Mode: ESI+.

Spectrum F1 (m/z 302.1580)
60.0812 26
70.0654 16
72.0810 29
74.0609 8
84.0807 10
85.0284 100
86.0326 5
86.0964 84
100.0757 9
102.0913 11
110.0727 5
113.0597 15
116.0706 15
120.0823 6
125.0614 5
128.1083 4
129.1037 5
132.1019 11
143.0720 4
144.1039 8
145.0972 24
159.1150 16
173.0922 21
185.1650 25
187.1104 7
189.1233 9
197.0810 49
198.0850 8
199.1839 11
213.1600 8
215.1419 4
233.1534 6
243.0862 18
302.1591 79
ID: acylcarnitine; CAR 7:2;O2; C14H23NO6; [M+H]+. Only the carbons, unsaturation and extra oxygens of the chain are known. It comes off at 1.1 min.
Peaks:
m/z 302.1591 C14H24NO6+ precursor
m/z 243.0862 C11H15O6+ (C3H9N lost)
m/z 197.0810 C10H13O4+
m/z 132.1019 C6H14NO2+
m/z 116.0706 C5H10NO2+
m/z 113.0597 C6H9O2+
m/z 102.0913 C5H12NO+
m/z 100.0757 C5H10NO+
m/z 86.0964 C5H12N+
m/z 85.0284 C4H5O2+
m/z 84.0807 C5H10N+
m/z 74.0609 C3H8NO+
m/z 72.0810 C4H10N+
m/z 70.0654 C4H8N+
m/z 60.0812 C3H10N+

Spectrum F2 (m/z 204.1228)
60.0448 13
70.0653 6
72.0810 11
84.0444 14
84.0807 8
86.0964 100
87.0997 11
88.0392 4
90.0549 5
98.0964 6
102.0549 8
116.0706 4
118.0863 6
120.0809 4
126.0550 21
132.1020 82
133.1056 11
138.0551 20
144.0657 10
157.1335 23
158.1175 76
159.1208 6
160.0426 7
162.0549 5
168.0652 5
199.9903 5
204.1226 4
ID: Composition C9H18NO4+; not identified further. Class: Carboxylic acids and derivatives. Estimated probability 1.00. It comes off at 0.6 min.
Peaks:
m/z 204.1226 C9H18NO4+ precursor
m/z 158.1175 C8H16NO2+ (CH2O2 lost)
m/z 144.0657 C6H10NO3+ (C3H8O lost)
m/z 138.0551 C7H8NO2+ (C2H10O2 lost)
m/z 132.1020 C6H14NO2+ (C3H4O2 lost)
m/z 126.0550 C6H8NO2+ (C3H10O2 lost)
m/z 120.0809 C8H10N+ (CH8O4 lost)
m/z 118.0863 C5H12NO2+ (C4H6O2 lost)
m/z 116.0706 C5H10NO2+ (C4H8O2 lost)
m/z 102.0549 C4H8NO2+
m/z 98.0964 C6H12N+
m/z 90.0549 C3H8NO2+
m/z 88.0392 C3H6NO2+
m/z 86.0964 C5H12N+
m/z 84.0807 C5H10N+
m/z 84.0444 C4H6NO+
m/z 72.0810 C4H10N+
m/z 70.0653 C4H8N+
m/z 60.0448 C2H6NO+

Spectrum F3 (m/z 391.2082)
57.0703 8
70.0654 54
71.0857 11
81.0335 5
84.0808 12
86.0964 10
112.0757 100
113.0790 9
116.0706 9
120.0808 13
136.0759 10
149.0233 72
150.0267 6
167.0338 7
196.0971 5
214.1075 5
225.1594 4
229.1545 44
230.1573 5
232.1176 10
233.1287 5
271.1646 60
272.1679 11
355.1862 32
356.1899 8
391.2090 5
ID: Ion C17H31N2O8+, likely [M+H]+ of C17H30N2O8; structure open. Class: Carboxylic acids and derivatives. Estimated probability 0.92. It comes off at 2.1 min.
Peaks:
m/z 391.2090 C17H31N2O8+ precursor
m/z 355.1862 C17H27N2O6+ (2 H2O lost)
m/z 271.1646 C13H23N2O4+
m/z 232.1176 C10H18NO5+
m/z 229.1545 C11H21N2O3+
m/z 225.1594 C12H21N2O2+
m/z 214.1075 C10H16NO4+
m/z 196.0971 C10H14NO3+
m/z 167.0338 C8H7O4+
m/z 149.0233 C8H5O3+
m/z 136.0759 C8H10NO+
m/z 120.0808 C8H10N+
m/z 116.0706 C5H10NO2+
m/z 112.0757 C6H10NO+
m/z 86.0964 C5H12N+
m/z 84.0808 C5H10N+
m/z 81.0335 C5H5O+
m/z 71.0857 C5H11+
m/z 70.0654 C4H8N+
m/z 57.0703 C4H9+

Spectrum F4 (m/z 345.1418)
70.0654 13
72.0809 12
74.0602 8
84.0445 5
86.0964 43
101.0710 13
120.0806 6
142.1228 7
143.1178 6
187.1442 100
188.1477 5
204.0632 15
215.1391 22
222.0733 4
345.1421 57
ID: Composition C16H22N2NaO5+; not identified further. This ion alone may not settle the call. Estimated probability 0.90. It comes off at 2.1 min.
Peaks:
m/z 345.1421 C16H22N2NaO5+ precursor
m/z 222.0733 C9H13NNaO4+
m/z 215.1391 C10H19N2O3+
m/z 204.0632 C9H11NNaO3+
m/z 187.1442 C9H19N2O2+
m/z 143.1178 C7H15N2O+
m/z 142.1228 C8H16NO+
m/z 120.0806 C8H10N+
m/z 101.0710 C4H9N2O+
m/z 86.0964 C5H12N+
m/z 84.0445 C4H6NO+
m/z 74.0602 C3H8NO+
m/z 72.0809 C4H10N+
m/z 70.0654 C4H8N+

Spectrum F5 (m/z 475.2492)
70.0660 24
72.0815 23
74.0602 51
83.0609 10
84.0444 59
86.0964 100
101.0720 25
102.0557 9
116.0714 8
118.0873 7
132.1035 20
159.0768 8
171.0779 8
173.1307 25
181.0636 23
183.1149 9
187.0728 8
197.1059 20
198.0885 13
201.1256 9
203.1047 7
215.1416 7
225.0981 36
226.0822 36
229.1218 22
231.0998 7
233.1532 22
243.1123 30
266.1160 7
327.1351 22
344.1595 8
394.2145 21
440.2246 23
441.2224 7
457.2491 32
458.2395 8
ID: Ion C19H35N6O8+, likely [M+H]+ of C19H34N6O8; structure open. Class: Polypeptides. Estimated probability 0.91. It comes off at 1.0 min.
Possible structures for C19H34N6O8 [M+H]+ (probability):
0.09 CC(C)CC(NC(=O)C(NC(=O)C(CC(N)=O)NC(=O)C(N)CCC(N)=O)C(C)O)C(=O)O (in silico)
0.04 CCC(C)C(NC(=O)C(NC(=O)C(CC(N)=O)NC(=O)C(N)CCC(N)=O)C(C)O)C(=O)O (in silico)
0.87 something else
Peaks:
m/z 344.1595 C18H22N3O4+
m/z 243.1123 C14H15N2O2+
m/z 233.1532 C15H21O2+
m/z 231.0998 C10H11N6O+
m/z 229.1218 C15H17O2+
m/z 226.0822 C9H12N3O4+
m/z 203.1047 C9H11N6+
m/z 187.0728 C8H7N6+
m/z 181.0636 C11H7N3+•
m/z 159.0768 C6H11N2O3+
m/z 118.0873 C5H12NO2+
m/z 116.0714 C5H10NO2+
m/z 102.0557 C4H8NO2+
m/z 86.0964 C5H12N+
m/z 84.0444 C4H6NO+
m/z 83.0609 C4H7N2+
m/z 74.0602 C3H8NO+
m/z 72.0815 C4H10N+
m/z 70.0660 C4H8N+

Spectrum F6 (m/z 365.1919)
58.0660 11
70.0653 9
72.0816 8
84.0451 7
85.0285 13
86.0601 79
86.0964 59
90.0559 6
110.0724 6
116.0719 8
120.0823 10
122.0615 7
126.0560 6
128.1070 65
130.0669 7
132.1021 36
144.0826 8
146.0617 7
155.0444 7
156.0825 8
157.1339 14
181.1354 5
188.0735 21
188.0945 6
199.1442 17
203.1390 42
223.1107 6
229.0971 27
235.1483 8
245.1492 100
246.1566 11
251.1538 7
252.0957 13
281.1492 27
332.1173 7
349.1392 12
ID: Ion C15H29N2O8+, likely [M+H]+ of C15H28N2O8; structure open. Class: Carboxylic acids and derivatives. Estimated probability 0.92. It comes off at 1.1 min.
Peaks:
m/z 281.1492 C14H21N2O4+ (CH8O4 lost)
m/z 245.1492 C11H21N2O4+
m/z 203.1390 C9H19N2O3+
m/z 199.1442 C10H19N2O2+
m/z 157.1339 C8H17N2O+
m/z 155.0444 C6H7N2O3+
m/z 132.1021 C6H14NO2+
m/z 128.1070 C7H14NO+
m/z 90.0559 C3H8NO2+
m/z 86.0964 C5H12N+
m/z 86.0601 C4H8NO+
m/z 85.0285 C4H5O2+
m/z 84.0451 C4H6NO+
m/z 72.0816 C4H10N+
m/z 70.0653 C4H8N+
m/z 58.0660 C3H8N+

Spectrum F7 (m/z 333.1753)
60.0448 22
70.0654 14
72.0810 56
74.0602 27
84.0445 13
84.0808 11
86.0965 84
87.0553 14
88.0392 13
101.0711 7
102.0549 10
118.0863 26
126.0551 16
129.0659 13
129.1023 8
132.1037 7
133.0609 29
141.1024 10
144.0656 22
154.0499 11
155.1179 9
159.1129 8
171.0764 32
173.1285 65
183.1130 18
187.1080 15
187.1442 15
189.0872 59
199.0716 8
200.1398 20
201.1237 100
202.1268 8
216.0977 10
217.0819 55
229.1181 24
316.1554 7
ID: Ion C13H25N4O6+, likely [M+H]+ of C13H24N4O6; structure open. Estimated probability 0.98. It comes off at 0.5 min.
Peaks:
m/z 229.1181 C10H17N2O4+
m/z 217.0819 C8H13N2O5+
m/z 216.0977 C8H14N3O4+
m/z 201.1237 C9H17N2O3+
m/z 200.1398 C9H18N3O2+
m/z 199.0716 C8H11N2O4+
m/z 189.0872 C7H13N2O4+
m/z 187.1442 C9H19N2O2+
m/z 187.1080 C8H15N2O3+
m/z 183.1130 C9H15N2O2+
m/z 173.1285 C8H17N2O2+
m/z 171.0764 C7H11N2O3+
m/z 159.1129 C7H15N2O2+
m/z 155.1179 C8H15N2O+
m/z 154.0499 C7H8NO3+
m/z 144.0656 C6H10NO3+
m/z 141.1024 C7H13N2O+
m/z 133.0609 C4H9N2O3+
m/z 129.1023 C6H13N2O+
m/z 129.0659 C5H9N2O2+
m/z 126.0551 C6H8NO2+
m/z 118.0863 C5H12NO2+
m/z 102.0549 C4H8NO2+
m/z 101.0711 C4H9N2O+
m/z 88.0392 C3H6NO2+
m/z 87.0553 C3H7N2O+
m/z 86.0965 C5H12N+
m/z 84.0808 C5H10N+
m/z 84.0445 C4H6NO+
m/z 74.0602 C3H8NO+
m/z 72.0810 C4H10N+
m/z 70.0654 C4H8N+
m/z 60.0448 C2H6NO+

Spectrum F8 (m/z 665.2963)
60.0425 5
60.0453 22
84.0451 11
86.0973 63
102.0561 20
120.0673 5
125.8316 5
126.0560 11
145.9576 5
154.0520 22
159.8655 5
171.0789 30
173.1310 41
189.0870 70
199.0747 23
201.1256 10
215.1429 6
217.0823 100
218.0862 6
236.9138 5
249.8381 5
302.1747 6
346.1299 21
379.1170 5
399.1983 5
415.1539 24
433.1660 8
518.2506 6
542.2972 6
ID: Ion C26H45N6O14+, likely [M+H]+ of C26H44N6O14; structure open. Class: Polypeptides. Estimated probability 0.91. It comes off at 1.2 min.
Peaks:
m/z 302.1747 C18H24NO3+
m/z 215.1429 C15H19O+
m/z 201.1256 C12H15N3+•
m/z 199.0747 C13H11O2+
m/z 189.0870 C7H13N2O4+
m/z 171.0789 C10H9N3+•
m/z 154.0520 C10H6N2+•
m/z 126.0560 C6H8NO2+
m/z 86.0973 C5H12N+
m/z 84.0451 C4H6NO+
m/z 60.0453 C2H6NO+

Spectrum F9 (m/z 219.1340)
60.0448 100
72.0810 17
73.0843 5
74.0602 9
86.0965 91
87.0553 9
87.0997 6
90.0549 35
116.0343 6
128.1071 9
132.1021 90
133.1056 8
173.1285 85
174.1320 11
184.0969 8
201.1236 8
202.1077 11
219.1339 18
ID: Neutral formula C9H18N2O4 ([M+H]+); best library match Serylleucine, SMILES CC(C)CC(NC(=O)C(N)CO)C(=O)O. Could also be Ser-Ile (CCC(C)C(NC(=O)C(N)CO)C(=O)O). Class: Organic acids and derivatives / Carboxylic acids and derivatives. It comes off at 0.6 min.
Peaks:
m/z 219.1339 C9H19N2O4+ precursor
m/z 201.1236 C9H17N2O3+ (H2O lost)
m/z 173.1285 C8H17N2O2+ (CH2O2 lost)
m/z 132.1021 C6H14NO2+ (C3H5NO2 lost)
m/z 128.1071 C7H14NO+ (C2H5NO3 lost)
m/z 87.0553 C3H7N2O+
m/z 86.0965 C5H12N+
m/z 74.0602 C3H8NO+
m/z 72.0810 C4H10N+
m/z 60.0448 C2H6NO+

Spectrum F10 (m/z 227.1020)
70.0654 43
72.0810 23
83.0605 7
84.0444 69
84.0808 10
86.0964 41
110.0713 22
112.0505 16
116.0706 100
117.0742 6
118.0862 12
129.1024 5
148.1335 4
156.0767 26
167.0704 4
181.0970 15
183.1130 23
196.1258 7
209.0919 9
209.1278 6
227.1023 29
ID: Ion C10H15N2O4+, likely [M+H]+ of C10H14N2O4; structure open. Class: Carboxylic acids and derivatives. Estimated probability 0.90. It comes off at 0.5 min.
Possible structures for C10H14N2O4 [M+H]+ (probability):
0.13 PyroGlu-Pro, O=C1CCC(C(=O)N2CCCC2C(=O)O)N1
0.87 something else
Peaks:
m/z 227.1023 C10H15N2O4+ precursor
m/z 209.0919 C10H13N2O3+ (H2O lost)
m/z 183.1130 C9H15N2O2+ (CO2 lost)
m/z 181.0970 C9H13N2O2+ (CH2O2 lost)
m/z 167.0704 C9H11O3+ (CH4N2O lost)
m/z 129.1024 C6H13N2O+ (C4H2O3 lost)
m/z 118.0862 C5H12NO2+
m/z 116.0706 C5H10NO2+
m/z 86.0964 C5H12N+
m/z 84.0808 C5H10N+
m/z 84.0444 C4H6NO+
m/z 83.0605 C4H7N2+
m/z 72.0810 C4H10N+
m/z 70.0654 C4H8N+

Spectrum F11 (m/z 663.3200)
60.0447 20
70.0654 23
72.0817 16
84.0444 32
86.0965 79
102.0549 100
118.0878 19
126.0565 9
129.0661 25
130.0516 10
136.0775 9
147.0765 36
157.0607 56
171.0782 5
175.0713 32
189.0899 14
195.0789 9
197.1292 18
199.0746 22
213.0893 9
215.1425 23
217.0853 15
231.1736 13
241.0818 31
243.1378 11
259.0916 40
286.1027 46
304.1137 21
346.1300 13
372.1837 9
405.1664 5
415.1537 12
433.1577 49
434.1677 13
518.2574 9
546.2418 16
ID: Ion C27H47N6O13+, likely [M+H]+ of C27H46N6O13; structure open. Estimated probability 0.98. It comes off at 2.0 min.
Peaks:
m/z 546.2418 C22H36N5O11+
m/z 434.1677 C18H28NO11+
m/z 433.1577 C16H25N4O10+
m/z 286.1027 C11H16N3O6+
m/z 259.0916 C10H15N2O6+
m/z 243.1378 C16H19O2+
m/z 241.0818 C10H13N2O5+
m/z 231.1736 C16H23O+
m/z 217.0853 C13H13O3+
m/z 215.1425 C15H19O+
m/z 213.0893 C10H9N6+
m/z 199.0746 C13H11O2+
m/z 197.1292 C10H17N2O2+
m/z 189.0899 C10H11N3O+•
m/z 175.0713 C6H11N2O4+
m/z 157.0607 C6H9N2O3+
m/z 147.0765 C5H11N2O3+
m/z 129.0661 C5H9N2O2+
m/z 102.0549 C4H8NO2+
m/z 86.0965 C5H12N+
m/z 84.0444 C4H6NO+
m/z 72.0817 C4H10N+
m/z 70.0654 C4H8N+
m/z 60.0447 C2H6NO+

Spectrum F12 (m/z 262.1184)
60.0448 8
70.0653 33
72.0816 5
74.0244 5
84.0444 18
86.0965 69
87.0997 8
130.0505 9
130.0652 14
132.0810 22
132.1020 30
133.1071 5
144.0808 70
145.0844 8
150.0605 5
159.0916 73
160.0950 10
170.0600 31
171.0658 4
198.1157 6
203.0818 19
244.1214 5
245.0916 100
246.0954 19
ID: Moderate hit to Trp-gly, [nH]1cc(CC(N)C(=O)NCC(=O)O)c2ccccc12; C13H15N3O3 as [M+H]+. The formula is firmer than the structure. (Organic acids and derivatives / Carboxylic acids and derivatives). It comes off at 1.3 min.
Peaks:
m/z 245.0916 C13H13N2O3+ (NH3 lost)
m/z 203.0818 C11H11N2O2+ (C2H5NO lost)
m/z 170.0600 C11H8NO+ (C2H8N2O2 lost)
m/z 159.0916 C10H11N2+
m/z 144.0808 C10H10N+
m/z 132.0810 C9H10N+
m/z 130.0652 C9H8N+
m/z 74.0244 C2H4NO2+

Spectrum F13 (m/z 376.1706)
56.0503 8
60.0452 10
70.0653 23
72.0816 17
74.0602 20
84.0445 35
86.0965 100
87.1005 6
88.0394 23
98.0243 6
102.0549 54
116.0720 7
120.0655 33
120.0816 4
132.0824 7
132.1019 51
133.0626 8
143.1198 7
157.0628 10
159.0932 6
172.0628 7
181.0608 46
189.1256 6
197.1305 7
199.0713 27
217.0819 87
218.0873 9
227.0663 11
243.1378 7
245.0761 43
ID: Ion C15H26N3O8+, likely [M+H]+ of C15H25N3O8; structure open. Class: Polypeptides. Estimated probability 0.96. It comes off at 1.1 min.
Possible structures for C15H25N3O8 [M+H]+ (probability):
0.10 Asp-Glu-Leu, CC(C)CC(NC(=O)C(CCC(=O)O)NC(=O)C(N)CC(=O)O)C(=O)O
0.07 Asp-Glu-Ile, CCC(C)C(NC(=O)C(CCC(=O)O)NC(=O)C(N)CC(=O)O)C(=O)O
0.04 Glu-Asp-Ile, CCC(C)C(NC(=O)C(CC(=O)O)NC(=O)C(N)CCC(=O)O)C(=O)O
0.79 something else
Peaks:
m/z 245.0761 C9H13N2O6+
m/z 227.0663 C9H11N2O5+
m/z 217.0819 C8H13N2O5+
m/z 199.0713 C8H11N2O4+
m/z 181.0608 C8H9N2O3+
m/z 132.1019 C6H14NO2+
m/z 120.0816 C8H10N+
m/z 120.0655 C4H10NO3+
m/z 102.0549 C4H8NO2+
m/z 98.0243 C4H4NO2+
m/z 88.0394 C3H6NO2+
m/z 86.0965 C5H12N+
m/z 84.0445 C4H6NO+
m/z 74.0602 C3H8NO+
m/z 72.0816 C4H10N+
m/z 70.0653 C4H8N+
m/z 60.0452 C2H6NO+
m/z 56.0503 C3H6N+

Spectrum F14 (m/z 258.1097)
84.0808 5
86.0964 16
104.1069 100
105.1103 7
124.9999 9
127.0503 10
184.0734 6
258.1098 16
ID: Putatively Glycero-3-phosphocholine (C8H20NO6P, [M+H]+): C[N+](C)(C)CCOP(=O)([O-])OCC(O)CO. It comes off at 0.5 min.
Peaks:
m/z 258.1098 C8H21NO6P+ precursor
m/z 184.0734 C5H15NO4P+ (C3H6O2 lost)
m/z 124.9999 C2H6O4P+
m/z 104.1069 C5H14NO+
m/z 86.0964 C5H12N+

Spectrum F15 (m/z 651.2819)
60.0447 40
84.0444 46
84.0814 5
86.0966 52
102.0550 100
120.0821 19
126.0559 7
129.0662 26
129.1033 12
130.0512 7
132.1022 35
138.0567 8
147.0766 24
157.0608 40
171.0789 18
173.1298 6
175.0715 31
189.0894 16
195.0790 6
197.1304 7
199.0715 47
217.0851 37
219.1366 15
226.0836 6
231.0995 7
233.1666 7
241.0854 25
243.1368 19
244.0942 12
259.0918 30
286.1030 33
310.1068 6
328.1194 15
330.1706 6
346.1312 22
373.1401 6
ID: Ion C25H43N6O14+, likely [M+H]+ of C25H42N6O14; structure open. Estimated probability 0.91. It comes off at 1.6 min.
Peaks:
m/z 346.1312 C19H16N5O2+
m/z 310.1068 C18H16NO4+
m/z 286.1030 C11H16N3O6+
m/z 259.0918 C10H15N2O6+
m/z 241.0854 C15H13O3+
m/z 231.0995 C10H11N6O+
m/z 219.1366 C12H17N3O+•
m/z 217.0851 C13H13O3+
m/z 199.0715 C8H11N2O4+
m/z 175.0715 C6H11N2O4+
m/z 171.0789 C10H9N3+•
m/z 157.0608 C6H9N2O3+
m/z 147.0766 C5H11N2O3+
m/z 132.1022 C6H14NO2+
m/z 129.1033 C6H13N2O+
m/z 129.0662 C5H9N2O2+
m/z 126.0559 C6H8NO2+
m/z 102.0550 C4H8NO2+
m/z 86.0966 C5H12N+
m/z 84.0814 C5H10N+
m/z 84.0444 C4H6NO+
m/z 60.0447 C2H6NO+

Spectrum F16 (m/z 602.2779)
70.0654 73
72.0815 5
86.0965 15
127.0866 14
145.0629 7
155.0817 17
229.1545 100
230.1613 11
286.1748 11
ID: Composition C24H40N7O11+; not identified further. Class: Polypeptides. Estimated probability 0.98. It comes off at 1.8 min.
Peaks:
m/z 230.1613 C9H20N5O2+
m/z 229.1545 C11H21N2O3+
m/z 155.0817 C7H11N2O2+
m/z 127.0866 C6H11N2O+
m/z 86.0965 C5H12N+
m/z 72.0815 C4H10N+
m/z 70.0654 C4H8N+

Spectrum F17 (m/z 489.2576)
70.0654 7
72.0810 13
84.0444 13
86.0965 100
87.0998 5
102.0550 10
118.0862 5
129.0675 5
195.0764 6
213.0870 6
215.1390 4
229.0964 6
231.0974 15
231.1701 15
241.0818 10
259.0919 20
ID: Ion C21H37N4O9+, likely [M+H]+ of C21H36N4O9; structure open. Estimated probability 0.96. It comes off at 2.0 min.
Peaks:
m/z 259.0919 C10H15N2O6+
m/z 241.0818 C10H13N2O5+
m/z 231.1701 C11H23N2O3+
m/z 231.0974 C9H15N2O5+
m/z 229.0964 C13H13N2O2+
m/z 215.1390 C10H19N2O3+
m/z 213.0870 C9H13N2O4+
m/z 195.0764 C9H11N2O3+
m/z 118.0862 C5H12NO2+
m/z 102.0550 C4H8NO2+
m/z 86.0965 C5H12N+
m/z 84.0444 C4H6NO+
m/z 72.0810 C4H10N+
m/z 70.0654 C4H8N+

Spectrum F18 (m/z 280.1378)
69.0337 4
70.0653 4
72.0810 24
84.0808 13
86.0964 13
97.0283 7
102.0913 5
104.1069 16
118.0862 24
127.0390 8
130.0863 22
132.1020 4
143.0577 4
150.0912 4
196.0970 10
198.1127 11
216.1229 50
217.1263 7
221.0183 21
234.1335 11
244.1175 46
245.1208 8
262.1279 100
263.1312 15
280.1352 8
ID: Ion C11H22NO7+, likely [M+H]+ of C11H21NO7; structure open. Class: Carboxylic acids and derivatives. Estimated probability 0.98. It comes off at 0.4 min.
Possible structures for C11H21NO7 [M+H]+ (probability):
0.15 N-(1-Deoxy-1-fructosyl)valine, CC(C)C(NCC1(O)OC(CO)C(O)C1O)C(=O)O
0.08 CC(C)C(NCC(=O)C(O)C(O)C(O)CO)C(=O)O
0.07 N-(1-deoxy-fructopyranos-1-yl)-valine betaine, CC(C)C(NCC1(O)OCC(O)C(O)C1O)C(=O)O
0.70 something else
Peaks:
m/z 262.1279 C11H20NO6+ (H2O lost)
m/z 244.1175 C11H18NO5+ (2 H2O lost)
m/z 234.1335 C10H20NO5+ (CH2O2 lost)
m/z 216.1229 C10H18NO4+ (CH2O2 + H2O lost)
m/z 198.1127 C10H16NO3+ (CH6O4 lost)
m/z 196.0970 C10H14NO3+ (CH8O4 lost)
m/z 150.0912 C9H12NO+
m/z 132.1020 C6H14NO2+
m/z 130.0863 C6H12NO2+
m/z 127.0390 C6H7O3+
m/z 118.0862 C5H12NO2+
m/z 104.1069 C5H14NO+
m/z 102.0913 C5H12NO+
m/z 97.0283 C5H5O2+
m/z 86.0964 C5H12N+
m/z 84.0808 C5H10N+
m/z 72.0810 C4H10N+
m/z 70.0653 C4H8N+
m/z 69.0337 C4H5O+

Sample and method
Organism: Mus musculus
Instrument: Q-Exactive
Preparation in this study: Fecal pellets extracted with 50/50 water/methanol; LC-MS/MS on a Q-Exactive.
Treatment: room air control
Dose: 8 weeks
Latitude and longitude as deposited: 32.84 N, 117.26 W
Extract: 50/50 water/methanol
Cage: 4
Setting: On counter
Genotype: LDLR knockout
Material: feces
Time: collection 13
Medium: high-fat diet
Study: Mouse Fecal Metabolites
